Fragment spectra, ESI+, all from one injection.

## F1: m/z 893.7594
131.0323 6
163.1109 6 C11H15O+
165.0914 38 C10H13O2+
177.0904 7 C11H13O2+
179.1052 7 C11H15O2+
205.1178 6
219.1368 5 C14H19O2+
303.2342 5
401.3386 5 C27H45O2+
411.3598 5 C29H47O+
429.3704 100 C29H49O2+
430.3761 31
431.3764 11
The ion is C58H101O6+. Estimated probability 0.97. Eluted at 10.4 min.

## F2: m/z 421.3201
135.0797 5 C9H11O+
143.0565 5
143.0767 14
144.0796 100 C10H10N+
145.0839 16
161.1075 16 C10H13N2+
421.3190 15 C28H41N2O+ precursor
C28H41N2O+; most likely C28H40N2O as [M+H]+. No structure assigned. Class: Indoles and derivatives. Estimated probability 0.86. Eluted at 7.8 min.

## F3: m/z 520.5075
111.1178 36
236.2347 22
237.2380 46
252.2741 39
264.2673 100 C18H34N+
266.2754 21
270.3143 44 C18H40N+
520.5134 21
Cer 18:1;O2/16:0, C34H67NO3, [M+H-H2O]+; ceramide by its class-specific fragments. Double-bond positions are not determined. Eluted at 11.3 min.

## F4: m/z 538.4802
252.2657 16
264.2679 100 C18H34N+
265.2698 21
266.2876 5
282.2778 10 C18H36NO+
458.4315 6
470.4407 5
502.4563 12
520.4718 50 C33H62NO3+
521.4736 19
522.4750 6
The ion is C33H64NO4+. Estimated probability 0.97. Eluted at 9.8 min.

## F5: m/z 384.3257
103.0502 11
105.0688 68 C8H9+
106.0752 8
107.0778 4
108.0884 6
122.0950 12
148.0774 8
161.1363 7
163.1518 4
190.1217 6 C12H16NO+
199.1486 4
232.1702 6
245.2234 5
288.2366 6
300.2299 6 C20H30NO+
338.3399 5
352.3184 7
384.3253 100 C26H42NO+ precursor
The ion is C26H42NO+. Class: Fatty Acyls. Estimated probability 0.99. Eluted at 8.5 min.

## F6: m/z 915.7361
146.9629 5
191.1445 8
285.2426 6 C17H33O3+
429.3620 4
451.3540 6
469.3613 100 C29H50NaO3+
470.3332 19 C28H47NaO4+•
470.3685 33
471.3734 15
609.2833 5
640.2772 10
747.5042 5
901.5801 5
912.6265 7
913.5391 5
The ion is C58H100NaO6+. This ion alone may not settle the call. Estimated probability 0.95. Eluted at 10.4 min.

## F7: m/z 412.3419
148.0960 12 C6H14NO3+
338.3030 13 C21H40NO2+
352.3199 100 C22H42NO2+
353.3229 22
370.3313 11 C22H44NO3+
380.3147 21 C23H42NO3+
381.3188 6
412.3412 49 C24H46NO4+ precursor
The ion is C24H46NO4+. Estimated probability 0.90. Eluted at 8.7 min.

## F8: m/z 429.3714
105.0703 7 C8H9+
107.0872 6
121.1014 8 C9H13+
137.0936 7
149.0971 16
161.0937 6
163.1092 21
165.0900 100 C10H13O2+
166.0920 19
175.1113 7 C12H15O+
177.0915 20
187.1116 6 C13H15O+
191.1057 16 C12H15O2+
205.1208 19 C13H17O2+
219.1364 11 C14H19O2+
257.1913 5
331.2571 6
429.3716 87 C29H49O2+ precursor
The ion is C29H49O2+. Class: Prenol lipids. Estimated probability 0.98. Eluted at 10.4 min.
Ranked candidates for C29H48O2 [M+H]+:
Cc1c(C)c2c(c(C)c1O)CCC(C)(C=CCC(C)CCCC(C)CCCC(C)C)O2 (0.26)
other (0.74)

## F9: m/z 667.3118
422.2433 8 C25H32N3O3+
465.2274 12
492.2121 7 C27H30N3O6+
501.2283 5
503.2413 21
504.2460 9
521.2878 10
522.2964 8
549.2834 19
550.2926 11 C36H40NO4+
565.2762 6
566.2885 24 C36H40NO5+
567.2935 13 C34H39N4O4+
575.2617 12 C35H35N4O4+
576.2711 8
593.2740 11 C35H37N4O5+
649.3004 8 C38H41N4O6+
667.3102 100 C38H43N4O7+ precursor
C38H43N4O7+; most likely C38H42N4O7 as [M+H]+. No structure assigned. Estimated probability 0.91. Eluted at 9.2 min.
Ranked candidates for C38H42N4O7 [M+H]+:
C=Cc1c(C)c2cc3nc(c4c5nc(cc6[nH]c(cc1[nH]2)c(C)c6CC)C(C)=C5C(=O)OC4(O)C(=O)OCC)C(CCC(=O)OCC)C3C (0.44)
COC(=O)CCC1=C(C)C2=NC1=CC1=NC(=Cc3[nH]c(c(=C(C)O)c3C)=CC3=NC(=C2)C(CCC(=O)OC)=C3C)C(C)=C1CCC(=O)OC (0.06)
CCOC(=O)CC(O)=c1c(C)c2[nH]c1=CC1=NC(=CC3=NC(=CC4=NC(=C2)C(C)=C4CCC(=O)OC)C(CCC(=O)OC)=C3C)C(C)=C1C (0.04)
other (0.46)

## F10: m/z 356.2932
95.0859 11 C7H11+
103.0521 7
105.0702 81 C8H9+
106.0752 10
121.0976 8
122.0955 13 C8H12N+
134.1093 8
148.0751 7 C9H10NO+
190.1196 7
204.1354 13
232.1683 6 C15H22NO+
258.1835 6 C17H24NO+
260.2051 5
337.1897 6
339.2906 9 C24H37N+•
356.2942 100 C24H38NO+ precursor
The ion is C24H38NO+. Class: Fatty Acyls. Estimated probability 1.00. Eluted at 7.7 min.

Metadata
Sample origin: Alcyonacea (coral)
MS platform: maXis 4G
Preparation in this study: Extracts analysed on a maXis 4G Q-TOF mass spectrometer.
Sample: method: maXis 4G, LC-MS/MS; material: coral extract
Data set: SIO coral
Repository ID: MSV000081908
